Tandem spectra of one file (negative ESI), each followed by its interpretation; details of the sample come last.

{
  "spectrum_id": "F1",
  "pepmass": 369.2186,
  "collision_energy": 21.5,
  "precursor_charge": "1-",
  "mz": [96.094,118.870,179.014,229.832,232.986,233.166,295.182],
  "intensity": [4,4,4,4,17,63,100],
  "assignment": ["","","","","","C14H21N2O-","C19H23N2O- (C3H6O2 lost)"]
}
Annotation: Tentative composition C22H29N2O3-. Another ion of the same compound would help confirm this. Retention time: 31.7 min.

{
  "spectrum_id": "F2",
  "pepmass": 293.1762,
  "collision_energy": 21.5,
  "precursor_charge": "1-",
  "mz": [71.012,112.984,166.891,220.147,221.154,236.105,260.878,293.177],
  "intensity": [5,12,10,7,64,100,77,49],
  "assignment": ["","","","","C14H21O2- (C3H4O2 lost)","C13H16O4-•","","precursor"]
}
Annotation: C17H25O4-; most likely C17H26O4 as [M-H]-. No structure assigned. Retention time: 32.0 min.
Possible structures for C17H26O4 [M-H]- (probability): CC(C)(C)C1=CC(O)(CCC(=O)O)C=C(C(C)(C)C)C1=O 36% | CCOC(=O)C1=CC(O)(C(C)(C)C)C(=O)C(C(C)(C)C)=C1 4% | (3,5-ditert-butyl-4-hydroxyphenyl) 3-hydroxypropanoate, CC(C)(C)c1cc(OC(=O)CCO)cc(C(C)(C)C)c1O 4% | something else 56%

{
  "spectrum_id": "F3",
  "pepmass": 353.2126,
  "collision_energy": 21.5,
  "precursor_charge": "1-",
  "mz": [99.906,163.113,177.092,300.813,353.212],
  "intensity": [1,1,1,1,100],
  "assignment": ["","C11H15O-","C11H13O2-","","precursor"]
}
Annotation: Composition C23H29O3-; not identified further. Retention time: 32.3 min.
Possible structures for C23H30O3 [M-H]- (probability): Cc1cc(C(C)(C)C)cc(Cc2cc(C(C)(C)C)cc(C=O)c2O)c1O 19% | something else 81%

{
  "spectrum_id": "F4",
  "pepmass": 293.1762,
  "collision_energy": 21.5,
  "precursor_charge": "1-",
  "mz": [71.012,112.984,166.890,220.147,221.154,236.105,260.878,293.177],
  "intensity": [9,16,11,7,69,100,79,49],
  "assignment": ["","","","","C14H21O2- (C3H4O2 lost)","C13H16O4-•","","precursor"]
}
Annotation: C17H25O4-; most likely C17H26O4 as [M-H]-. No structure assigned. Retention time: 32.7 min.
Possible structures for C17H26O4 [M-H]- (probability): CC(C)(C)C1=CC(O)(CCC(=O)O)C=C(C(C)(C)C)C1=O 36% | CCOC(=O)C1=CC(O)(C(C)(C)C)C(=O)C(C(C)(C)C)=C1 4% | (3,5-ditert-butyl-4-hydroxyphenyl) 3-hydroxypropanoate, CC(C)(C)c1cc(OC(=O)CCO)cc(C(C)(C)C)c1O 4% | something else 56%

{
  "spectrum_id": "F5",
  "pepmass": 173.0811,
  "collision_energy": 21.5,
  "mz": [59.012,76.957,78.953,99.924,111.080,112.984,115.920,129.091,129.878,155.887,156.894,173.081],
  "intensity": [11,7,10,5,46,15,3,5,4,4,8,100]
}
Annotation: Unassigned. Retention time: 32.9 min.

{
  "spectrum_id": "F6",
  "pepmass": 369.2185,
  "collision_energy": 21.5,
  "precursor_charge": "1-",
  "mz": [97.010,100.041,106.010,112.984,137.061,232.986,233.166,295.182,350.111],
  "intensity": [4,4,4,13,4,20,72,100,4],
  "assignment": ["","C4H6NO2-","","","C8H9O2-","","C14H21N2O-","C19H23N2O- (C3H6O2 lost)",""]
}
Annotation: Formula only (level 4): ion C22H29N2O3-; adduct uncertain. Retention time: 33.4 min.

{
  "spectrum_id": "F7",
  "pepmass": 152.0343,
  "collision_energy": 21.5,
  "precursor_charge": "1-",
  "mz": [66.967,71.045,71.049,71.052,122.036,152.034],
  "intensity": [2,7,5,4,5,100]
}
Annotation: Not annotated. Retention time: 33.4 min.

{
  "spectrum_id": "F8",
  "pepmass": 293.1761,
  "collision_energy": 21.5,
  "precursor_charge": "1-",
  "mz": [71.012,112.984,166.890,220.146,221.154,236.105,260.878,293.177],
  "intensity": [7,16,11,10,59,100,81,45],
  "assignment": ["","","","","C14H21O2- (C3H4O2 lost)","C13H16O4-•","","precursor"]
}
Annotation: C17H25O4-; most likely C17H26O4 as [M-H]-. No structure assigned. Retention time: 33.7 min.
Possible structures for C17H26O4 [M-H]- (probability): CC(C)(C)C1=CC(O)(CCC(=O)O)C=C(C(C)(C)C)C1=O 36% | CCOC(=O)C1=CC(O)(C(C)(C)C)C(=O)C(C(C)(C)C)=C1 4% | (3,5-ditert-butyl-4-hydroxyphenyl) 3-hydroxypropanoate, CC(C)(C)c1cc(OC(=O)CCO)cc(C(C)(C)C)c1O 4% | something else 56%

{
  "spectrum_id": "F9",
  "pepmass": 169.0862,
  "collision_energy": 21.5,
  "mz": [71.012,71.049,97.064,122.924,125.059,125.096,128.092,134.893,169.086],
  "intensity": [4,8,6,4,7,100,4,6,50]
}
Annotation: Unknown. Retention time: 33.7 min.

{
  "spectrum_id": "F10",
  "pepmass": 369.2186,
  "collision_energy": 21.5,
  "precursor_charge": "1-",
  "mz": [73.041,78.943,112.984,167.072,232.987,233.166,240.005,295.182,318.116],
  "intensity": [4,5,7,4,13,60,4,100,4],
  "assignment": ["","","","C9H11O3-","","C14H21N2O-","","C19H23N2O- (C3H6O2 lost)",""]
}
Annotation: The ion is best explained as C22H29N2O3-. Retention time: 33.9 min.

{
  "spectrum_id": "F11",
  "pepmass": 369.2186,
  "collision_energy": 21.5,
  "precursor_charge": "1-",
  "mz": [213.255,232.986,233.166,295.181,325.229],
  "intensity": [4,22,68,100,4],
  "assignment": ["","","C14H21N2O-","C19H23N2O- (C3H6O2 lost)","C21H29N2O- (CO2 lost)"]
}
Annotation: Formula only (level 4): ion C22H29N2O3-; adduct uncertain. Retention time: 34.5 min.

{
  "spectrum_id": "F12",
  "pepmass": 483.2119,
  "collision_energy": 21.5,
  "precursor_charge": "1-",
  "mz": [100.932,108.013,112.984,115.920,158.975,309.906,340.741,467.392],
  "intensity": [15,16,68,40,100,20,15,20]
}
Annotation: Unknown. Retention time: 35.0 min.

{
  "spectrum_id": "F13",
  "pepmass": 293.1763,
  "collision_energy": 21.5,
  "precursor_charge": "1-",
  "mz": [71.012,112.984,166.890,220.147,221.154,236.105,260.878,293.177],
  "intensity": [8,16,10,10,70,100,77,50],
  "assignment": ["","","","","C14H21O2- (C3H4O2 lost)","C13H16O4-•","","precursor"]
}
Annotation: C17H25O4-; most likely C17H26O4 as [M-H]-. No structure assigned. Retention time: 35.0 min.
Possible structures for C17H26O4 [M-H]- (probability): CC(C)(C)C1=CC(O)(CCC(=O)O)C=C(C(C)(C)C)C1=O 36% | CCOC(=O)C1=CC(O)(C(C)(C)C)C(=O)C(C(C)(C)C)=C1 4% | (3,5-ditert-butyl-4-hydroxyphenyl) 3-hydroxypropanoate, CC(C)(C)c1cc(OC(=O)CCO)cc(C(C)(C)C)c1O 4% | something else 56%

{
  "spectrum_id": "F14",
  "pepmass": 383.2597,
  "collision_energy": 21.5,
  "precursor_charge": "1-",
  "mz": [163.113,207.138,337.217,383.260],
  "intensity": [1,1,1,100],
  "assignment": ["C11H15O-","C13H19O2-","C23H29O2- (C2H6O lost)","precursor"]
}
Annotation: C25H35O3-; most likely C25H36O3 as [M-H]-. No structure assigned. Retention time: 35.1 min.

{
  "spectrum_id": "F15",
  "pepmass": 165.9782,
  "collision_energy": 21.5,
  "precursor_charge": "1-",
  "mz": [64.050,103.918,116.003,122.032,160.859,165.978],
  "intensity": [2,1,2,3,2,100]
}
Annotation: No confident match or formula. Retention time: 35.5 min.

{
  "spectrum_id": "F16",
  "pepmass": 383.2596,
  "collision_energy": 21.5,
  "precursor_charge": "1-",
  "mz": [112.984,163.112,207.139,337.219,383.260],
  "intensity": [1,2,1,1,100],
  "assignment": ["","C11H15O-","C13H19O2-","","precursor"]
}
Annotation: C25H35O3-; most likely C25H36O3 as [M-H]-. No structure assigned. Class: Benzene and substituted derivatives. Retention time: 35.8 min.
Possible structures for C25H36O3 [M-H]- (probability): CCOCc1cc(Cc2cc(C)cc(C(C)(C)C)c2O)c(O)c(C(C)(C)C)c1 (in silico) 6% | CCOCc1cc(C(C)(C)C)cc(Cc2cc(C(C)(C)C)cc(C)c2O)c1O (in silico) 5% | CCOC(c1cc(C)cc(C(C)(C)C)c1O)c1cc(C)cc(C(C)(C)C)c1O 4% | something else 85%

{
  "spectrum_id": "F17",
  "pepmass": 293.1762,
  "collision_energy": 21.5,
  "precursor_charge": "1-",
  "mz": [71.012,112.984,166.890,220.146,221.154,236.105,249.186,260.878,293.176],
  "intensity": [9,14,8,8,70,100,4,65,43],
  "assignment": ["","","","","C14H21O2- (C3H4O2 lost)","C13H16O4-•","","","precursor"]
}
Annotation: C17H25O4-; most likely C17H26O4 as [M-H]-. No structure assigned. Retention time: 36.1 min.
Possible structures for C17H26O4 [M-H]- (probability): CC(C)(C)C1=CC(O)(CCC(=O)O)C=C(C(C)(C)C)C1=O 36% | CCOC(=O)C1=CC(O)(C(C)(C)C)C(=O)C(C(C)(C)C)=C1 4% | (3,5-ditert-butyl-4-hydroxyphenyl) 3-hydroxypropanoate, CC(C)(C)c1cc(OC(=O)CCO)cc(C(C)(C)C)c1O 4% | something else 56%

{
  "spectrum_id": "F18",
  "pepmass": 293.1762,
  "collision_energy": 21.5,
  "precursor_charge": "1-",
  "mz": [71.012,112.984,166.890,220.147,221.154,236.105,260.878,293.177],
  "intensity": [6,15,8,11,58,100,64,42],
  "assignment": ["","","","C14H20O2-•","C14H21O2- (C3H4O2 lost)","C13H16O4-•","","precursor"]
}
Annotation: C17H25O4-; most likely C17H26O4 as [M-H]-. No structure assigned. Retention time: 36.3 min.
Possible structures for C17H26O4 [M-H]- (probability): CC(C)(C)C1=CC(O)(CCC(=O)O)C=C(C(C)(C)C)C1=O 36% | CCOC(=O)C1=CC(O)(C(C)(C)C)C(=O)C(C(C)(C)C)=C1 4% | (3,5-ditert-butyl-4-hydroxyphenyl) 3-hydroxypropanoate, CC(C)(C)c1cc(OC(=O)CCO)cc(C(C)(C)C)c1O 4% | something else 56%

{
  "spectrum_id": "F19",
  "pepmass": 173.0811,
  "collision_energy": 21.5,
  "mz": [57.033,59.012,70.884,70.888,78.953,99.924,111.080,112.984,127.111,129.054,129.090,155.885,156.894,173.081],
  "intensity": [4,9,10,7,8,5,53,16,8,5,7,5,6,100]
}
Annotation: Not annotated. Retention time: 36.6 min.

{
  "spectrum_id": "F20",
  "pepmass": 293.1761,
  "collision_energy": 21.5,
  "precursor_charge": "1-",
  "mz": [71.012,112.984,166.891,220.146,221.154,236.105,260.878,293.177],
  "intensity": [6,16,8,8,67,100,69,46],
  "assignment": ["","","","","C14H21O2- (C3H4O2 lost)","C13H16O4-•","","precursor"]
}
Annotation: C17H25O4-; most likely C17H26O4 as [M-H]-. No structure assigned. Retention time: 37.3 min.
Possible structures for C17H26O4 [M-H]- (probability): CC(C)(C)C1=CC(O)(CCC(=O)O)C=C(C(C)(C)C)C1=O 36% | CCOC(=O)C1=CC(O)(C(C)(C)C)C(=O)C(C(C)(C)C)=C1 4% | (3,5-ditert-butyl-4-hydroxyphenyl) 3-hydroxypropanoate, CC(C)(C)c1cc(OC(=O)CCO)cc(C(C)(C)C)c1O 4% | something else 56%

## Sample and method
Source: Solanum lycopersicum
MS platform: Thermo Q Exactive Plus Orbitrap
Study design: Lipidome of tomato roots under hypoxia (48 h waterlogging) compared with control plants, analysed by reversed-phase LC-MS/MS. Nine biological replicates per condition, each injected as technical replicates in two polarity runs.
Material: roots
Treatment: control (no waterlogging)
Method: C30 reversed phase, negative mode
Extract: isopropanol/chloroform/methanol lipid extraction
Strain: Moneymaker
Title: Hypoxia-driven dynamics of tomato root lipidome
